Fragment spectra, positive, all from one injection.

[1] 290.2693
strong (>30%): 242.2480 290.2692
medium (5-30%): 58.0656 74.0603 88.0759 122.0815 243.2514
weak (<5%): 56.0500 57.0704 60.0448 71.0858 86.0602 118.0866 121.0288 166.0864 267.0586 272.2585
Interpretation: Ion formula C16H36NO3+; adduct and structure open. Estimated probability 0.99. Observed at 265 s.
Fragment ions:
  56.0500 C3H6N+
  57.0704 C4H9+
  58.0656 C3H8N+
  74.0603 C3H8NO+
  88.0759 C4H10NO+
  118.0866 C5H12NO2+
  122.0815 C4H12NO3+
  242.2480 C15H32NO+ loss of CH4O2
  272.2585 C16H34NO2+ loss of H2O
  290.2692 precursor

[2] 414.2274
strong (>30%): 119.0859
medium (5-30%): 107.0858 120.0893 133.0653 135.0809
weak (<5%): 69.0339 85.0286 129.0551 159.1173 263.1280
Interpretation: Likely formula C24H28O5 ([M+NH4]+, ion C24H32NO5+). Estimated probability 0.94. Observed at 316 s.
Fragment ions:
  107.0858 C8H11+
  119.0859 C9H11+
  129.0551 C6H9O3+
  133.0653 C9H9O+
  135.0809 C9H11O+

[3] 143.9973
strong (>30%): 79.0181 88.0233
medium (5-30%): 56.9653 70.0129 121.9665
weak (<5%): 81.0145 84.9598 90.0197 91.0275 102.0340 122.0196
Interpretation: No confident match or formula. Observed at 174 s.

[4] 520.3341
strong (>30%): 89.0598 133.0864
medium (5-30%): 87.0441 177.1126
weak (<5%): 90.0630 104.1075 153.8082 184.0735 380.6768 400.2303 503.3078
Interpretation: [M+NH4]+, C22H46O12, OCCOCCOCCOCCOCCOCCOCCOCCOCCOCCOCCO, undecaethylene glycol [level 2] Isomers are not excluded. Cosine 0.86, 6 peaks. Observed at 138 s.
Fragment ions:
  87.0441 C4H7O2+
  89.0598 C4H9O2+ from *CCOCCO
  133.0864 C6H13O3+ from *CCOCCOCCO
  177.1126 C8H17O4+ from *CCOCCOCCOCCO
  503.3078 C22H47O12+ loss of NH3

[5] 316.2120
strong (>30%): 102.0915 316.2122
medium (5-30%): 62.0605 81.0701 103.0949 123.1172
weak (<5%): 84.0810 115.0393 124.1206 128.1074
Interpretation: Likely formula C16H29NO5 ([M+H]+, ion C16H30NO5+). Estimated probability 0.92. Observed at 105 s.
Chance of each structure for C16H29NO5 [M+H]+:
  COC(=O)CCC(=O)OCCN1C(C)(C)CC(O)CC1(C)C: 11%
  CC1(C)CC(OC(=O)CCCC(=O)O)CC(C)(C)N1CCO (in silico): 3%
  COC(=O)CCC(=O)OC1CC(C)(C)N(CCO)C(C)(C)C1 (in silico): 3%
  something else: 83%
Fragment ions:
  62.0605 C2H8NO+
  81.0701 C6H9+
  102.0915 C5H12NO+
  123.1172 C9H15+
  316.2122 precursor

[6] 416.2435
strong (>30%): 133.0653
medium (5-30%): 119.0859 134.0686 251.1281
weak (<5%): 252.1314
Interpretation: Likely formula C24H30O5 ([M+NH4]+, ion C24H34NO5+). Estimated probability 0.92. Observed at 311 s.
Fragment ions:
  119.0859 C9H11+
  133.0653 C9H9O+
  251.1281 C14H19O4+

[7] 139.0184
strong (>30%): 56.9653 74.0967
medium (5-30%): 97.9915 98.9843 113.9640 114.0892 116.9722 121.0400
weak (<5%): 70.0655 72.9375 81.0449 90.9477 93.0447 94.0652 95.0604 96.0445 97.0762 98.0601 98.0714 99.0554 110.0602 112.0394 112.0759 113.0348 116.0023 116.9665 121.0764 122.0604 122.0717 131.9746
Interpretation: No annotation. Observed at 199 s.

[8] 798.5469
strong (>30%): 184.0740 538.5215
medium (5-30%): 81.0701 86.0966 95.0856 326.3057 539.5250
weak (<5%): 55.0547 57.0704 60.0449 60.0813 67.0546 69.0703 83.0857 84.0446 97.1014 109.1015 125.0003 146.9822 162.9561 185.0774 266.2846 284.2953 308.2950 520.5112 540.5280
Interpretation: Likely formula C40H80NO12P ([M+H]+, ion C40H81NO12P+). Estimated probability 0.97. Observed at 322 s.
Fragment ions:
  60.0449 C2H6NO+
  81.0701 C6H9+
  86.0966 C5H12N+
  95.0856 C7H11+
  125.0003 C2H6O4P+
  184.0740 C5H15NO4P+
  266.2846 C18H36N+
  326.3057 C20H40NO2+
  538.5215 C34H68NO3+

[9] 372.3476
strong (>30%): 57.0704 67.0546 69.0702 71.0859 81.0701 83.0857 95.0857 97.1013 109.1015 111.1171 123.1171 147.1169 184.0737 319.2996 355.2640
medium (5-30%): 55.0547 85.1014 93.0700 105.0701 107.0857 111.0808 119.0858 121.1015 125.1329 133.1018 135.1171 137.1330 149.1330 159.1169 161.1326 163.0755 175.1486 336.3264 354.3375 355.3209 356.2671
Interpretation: Best formula C22H45NO3 as [M+H]+; not identified further. Observed at 317 s.
Fragment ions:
  55.0547 C4H7+
  57.0704 C4H9+
  67.0546 C5H7+
  69.0702 C5H9+
  71.0859 C5H11+
  81.0701 C6H9+
  83.0857 C6H11+
  85.1014 C6H13+
  93.0700 C7H9+
  95.0857 C7H11+
  97.1013 C7H13+
  105.0701 C8H9+
  107.0857 C8H11+
  109.1015 C8H13+
  111.0808 C7H11O+
  111.1171 C8H15+
  119.0858 C9H11+
  121.1015 C9H13+
  123.1171 C9H15+
  125.1329 C9H17+
  133.1018 C10H13+
  135.1171 C10H15+
  137.1330 C10H17+
  147.1169 C11H15+
  149.1330 C11H17+
  159.1169 C12H15+
  161.1326 C12H17+
  175.1486 C13H19+
  319.2996 C22H39O+ loss of 2 H2O + NH3
  336.3264 C22H42NO+ loss of 2 H2O
  354.3375 C22H44NO2+ loss of H2O
  355.3209 C22H43O3+ loss of NH3

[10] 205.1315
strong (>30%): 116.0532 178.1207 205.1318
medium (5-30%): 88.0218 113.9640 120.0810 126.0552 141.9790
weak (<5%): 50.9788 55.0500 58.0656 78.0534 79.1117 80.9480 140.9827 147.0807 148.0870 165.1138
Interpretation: Likely formula C10H18N2O ([M+Na]+, ion C10H18N2NaO+). This ion alone may not settle the call. Estimated probability 0.91. Observed at 172 s.
Fragment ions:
  58.0656 C3H8N+
  120.0810 C8H10N+ loss of C2H8NNaO
  178.1207 C9H17NNaO+ loss of HCN
  205.1318 precursor

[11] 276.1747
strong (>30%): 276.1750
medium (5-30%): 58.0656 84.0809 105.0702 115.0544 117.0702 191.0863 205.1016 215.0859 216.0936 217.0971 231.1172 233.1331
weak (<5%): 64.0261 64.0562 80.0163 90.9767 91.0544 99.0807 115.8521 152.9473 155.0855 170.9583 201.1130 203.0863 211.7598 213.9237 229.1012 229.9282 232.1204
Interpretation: Likely formula C20H21N ([M+H]+, ion C20H22N+). Estimated probability 0.98. Observed at 220 s.
Chance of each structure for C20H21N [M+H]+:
  cyclobenzaprine, CN(C)CCC=C1c2ccccc2C=Cc2ccccc21: 46%
  CN(C)CCC=C1C=c2ccccc2=Cc2ccccc21: 6%
  something else: 48%
Fragment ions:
  58.0656 C3H8N+
  84.0809 C5H10N+
  91.0544 C7H7+
  105.0702 C8H9+
  115.0544 C9H7+
  117.0702 C9H9+
  155.0855 C12H11+
  191.0863 C15H11+ loss of C5H11N
  203.0863 C16H11+ loss of C4H11N
  205.1016 C16H13+ loss of C4H9N
  216.0936 C17H12+•
  231.1172 C18H15+ loss of C2H7N
  233.1331 C18H17+ loss of C2H5N
  276.1750 precursor

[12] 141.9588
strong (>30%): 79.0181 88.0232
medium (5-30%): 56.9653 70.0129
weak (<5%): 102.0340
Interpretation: No annotation. Observed at 184 s.

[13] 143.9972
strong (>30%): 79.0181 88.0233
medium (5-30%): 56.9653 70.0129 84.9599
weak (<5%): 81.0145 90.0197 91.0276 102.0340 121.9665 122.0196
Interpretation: Not annotated. Observed at 132 s.

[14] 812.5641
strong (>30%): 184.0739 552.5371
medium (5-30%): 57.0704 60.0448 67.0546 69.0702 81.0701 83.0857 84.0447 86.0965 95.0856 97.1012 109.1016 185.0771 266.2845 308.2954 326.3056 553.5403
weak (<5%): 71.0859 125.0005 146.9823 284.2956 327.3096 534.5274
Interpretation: Likely formula C41H82NO12P ([M+H]+, ion C41H83NO12P+). Estimated probability 0.96. Observed at 307 s.
Fragment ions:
  57.0704 C4H9+
  60.0448 C2H6NO+
  67.0546 C5H7+
  69.0702 C5H9+
  81.0701 C6H9+
  83.0857 C6H11+
  84.0447 C4H6NO+
  86.0965 C5H12N+
  95.0856 C7H11+
  97.1012 C7H13+
  109.1016 C8H13+
  184.0739 C5H15NO4P+
  266.2845 C18H36N+
  284.2956 C18H38NO+
  308.2954 C20H38NO+
  326.3056 C20H40NO2+
  534.5274 C35H68NO2+
  552.5371 C35H70NO3+

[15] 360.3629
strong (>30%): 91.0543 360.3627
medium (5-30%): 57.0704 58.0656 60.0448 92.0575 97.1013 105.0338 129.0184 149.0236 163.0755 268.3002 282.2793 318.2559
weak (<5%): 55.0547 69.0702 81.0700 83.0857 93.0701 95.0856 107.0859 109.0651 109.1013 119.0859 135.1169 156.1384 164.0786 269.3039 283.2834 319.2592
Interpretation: Cetalkonium, CCCCCCCCCCCCCCCC[N+](C)(C)Cc1ccccc1 or a close isomer (C25H46N, [M]+). Estimated probability 0.93. Observed at 321 s.
Chance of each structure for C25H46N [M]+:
  Cetalkonium, CCCCCCCCCCCCCCCC[N+](C)(C)Cc1ccccc1: 47%
  something else: 53%
Fragment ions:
  57.0704 C4H9+
  58.0656 C3H8N+
  69.0702 C5H9+
  81.0700 C6H9+
  91.0543 C7H7+
  95.0856 C7H11+
  97.1013 C7H13+
  109.1013 C8H13+
  119.0859 C9H11+
  268.3002 C18H38N+ loss of C7H8
  360.3627 precursor

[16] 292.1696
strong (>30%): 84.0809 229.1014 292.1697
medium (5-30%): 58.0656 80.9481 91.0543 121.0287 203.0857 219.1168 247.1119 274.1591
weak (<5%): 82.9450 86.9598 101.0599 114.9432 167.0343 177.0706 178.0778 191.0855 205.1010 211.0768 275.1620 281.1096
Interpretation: Likely formula C20H21NO ([M+H]+, ion C20H22NO+). Estimated probability 0.88. Observed at 189 s.
Chance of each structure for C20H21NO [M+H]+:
  CN(C)CCC=C1c2ccccc2C2OC2c2ccccc21: 24%
  CN(C)CCC=C1c2ccccc2CC(=O)c2ccccc21 (in silico): 14%
  something else: 62%
Fragment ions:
  58.0656 C3H8N+
  84.0809 C5H10N+
  91.0543 C7H7+
  177.0706 C14H9+
  191.0855 C15H11+
  203.0857 C16H11+ loss of C4H11NO
  205.1010 C16H13+ loss of C4H9NO
  219.1168 C17H15+ loss of C3H7NO
  229.1014 C18H13+ loss of C2H9NO
  247.1119 C18H15O+ loss of C2H7N
  274.1591 C20H20N+ loss of H2O
  292.1697 precursor

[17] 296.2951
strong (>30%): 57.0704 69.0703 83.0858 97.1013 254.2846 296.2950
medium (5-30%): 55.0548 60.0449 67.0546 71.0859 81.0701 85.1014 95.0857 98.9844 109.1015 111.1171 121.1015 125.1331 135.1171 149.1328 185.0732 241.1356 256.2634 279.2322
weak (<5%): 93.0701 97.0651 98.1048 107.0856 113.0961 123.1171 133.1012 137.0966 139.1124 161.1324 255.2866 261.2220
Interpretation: Ion formula C19H38NO+; adduct and structure open. Estimated probability 0.98. Observed at 309 s.
Fragment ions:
  55.0548 C4H7+
  57.0704 C4H9+
  60.0449 C2H6NO+
  67.0546 C5H7+
  69.0703 C5H9+
  71.0859 C5H11+
  81.0701 C6H9+
  83.0858 C6H11+
  85.1014 C6H13+
  93.0701 C7H9+
  95.0857 C7H11+
  97.0651 C6H9O+
  97.1013 C7H13+
  107.0856 C8H11+
  109.1015 C8H13+
  111.1171 C8H15+
  113.0961 C7H13O+
  121.1015 C9H13+
  123.1171 C9H15+
  125.1331 C9H17+
  133.1012 C10H13+
  135.1171 C10H15+
  137.0966 C9H13O+
  139.1124 C9H15O+
  149.1328 C11H17+
  161.1324 C12H17+
  254.2846 C17H36N+ loss of C2H2O
  256.2634 C16H34NO+ loss of C3H4
  296.2950 precursor

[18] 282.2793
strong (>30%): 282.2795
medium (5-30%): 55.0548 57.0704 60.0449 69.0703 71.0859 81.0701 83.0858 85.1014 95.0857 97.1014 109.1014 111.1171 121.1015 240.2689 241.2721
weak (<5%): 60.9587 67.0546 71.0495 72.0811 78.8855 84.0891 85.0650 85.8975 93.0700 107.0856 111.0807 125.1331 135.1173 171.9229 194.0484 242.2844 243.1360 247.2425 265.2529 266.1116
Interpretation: Ion formula C18H36NO+; adduct and structure open. Estimated probability 1.00. Observed at 308 s.
Fragment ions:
  55.0548 C4H7+
  57.0704 C4H9+
  60.0449 C2H6NO+
  67.0546 C5H7+
  69.0703 C5H9+
  71.0495 C4H7O+
  71.0859 C5H11+
  72.0811 C4H10N+
  81.0701 C6H9+
  83.0858 C6H11+
  85.0650 C5H9O+
  85.1014 C6H13+
  93.0700 C7H9+
  95.0857 C7H11+
  97.1014 C7H13+
  107.0856 C8H11+
  109.1014 C8H13+
  111.0807 C7H11O+
  111.1171 C8H15+
  121.1015 C9H13+
  125.1331 C9H17+
  135.1173 C10H15+
  240.2689 C16H34N+ loss of C2H2O
  247.2425 C18H31+ loss of H2O + NH3
  265.2529 C18H33O+ loss of NH3
  282.2795 precursor

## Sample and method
Instrument: Q-Exactive
Study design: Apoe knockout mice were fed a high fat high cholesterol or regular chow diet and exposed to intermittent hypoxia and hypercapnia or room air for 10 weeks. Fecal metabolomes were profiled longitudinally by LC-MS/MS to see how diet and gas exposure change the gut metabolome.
Run type: blank
Project: ApoEKO IHC mousegut
